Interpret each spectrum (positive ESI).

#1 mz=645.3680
VERY STRONG [>70%]: 134.0963 [C9H12N+] 298.1792
STRONG [30-70%]: 645.3667 [C37H49N4O6+ (precursor)]
MEDIUM [10-30%]: 270.1864 [C18H24NO+] 299.1853 454.2715
WEAK [<10%]: 119.0737 135.0991 246.1126 [C14H16NO3+] 369.2146 370.2134 410.0812 412.0786 455.2717
Annotation: Likely formula C37H48N4O6 ([M+H]+, ion C37H49N4O6+). Estimated probability 0.91. Observed at 295 s.

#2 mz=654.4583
VERY STRONG [>70%]: 250.1790
STRONG [30-70%]: 248.1648 [C15H22NO2+] 363.2637 476.3473 477.3485
MEDIUM [10-30%]: 222.1863 [C14H24NO+] 251.1822 361.2460 364.2673
WEAK [<10%]: 135.0794 [C9H11O+] 196.1401 [C5H18N5O3+] 249.1685 475.3389 478.3565
Annotation: Likely formula C37H59N5O5 ([M+H]+, ion C37H60N5O5+). Estimated probability 0.92. Observed at 322 s.
Chance of each structure for C37H59N5O5 [M+H]+: dragonamide A, C#CCCCCC(C)C(=O)N(C)C(C(=O)N(C)C(C(=O)N(C)C(C(=O)N(C)C(Cc1ccccc1)C(N)=O)C(C)C)C(C)C)C(C)C, p=0.60; none of these, p=0.40

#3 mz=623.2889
VERY STRONG [>70%]: 550.2557 [C35H36NO5+ (CH3N3O lost)] 623.2864 [C36H39N4O6+ (precursor)]
MEDIUM [10-30%]: 463.2086 477.2254 478.2336 545.2559 [C34H33N4O3+ (C2H6O3 lost)] 551.2581 595.2576 [C34H35N4O6+ (C2H4 lost)]
WEAK [<10%]: 464.2252 [C31H30NO3+] 535.2442 546.2592 552.2645 573.2535 [C35H33N4O4+ (CH6O2 lost)] 574.2492
Annotation: Likely formula C36H38N4O6 ([M+H]+, ion C36H39N4O6+). Class: Tetrapyrroles and derivatives. Estimated probability 0.93. Observed at 635 s.

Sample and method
Source: Cyanobacteria
Acquired on: maXis
Preparation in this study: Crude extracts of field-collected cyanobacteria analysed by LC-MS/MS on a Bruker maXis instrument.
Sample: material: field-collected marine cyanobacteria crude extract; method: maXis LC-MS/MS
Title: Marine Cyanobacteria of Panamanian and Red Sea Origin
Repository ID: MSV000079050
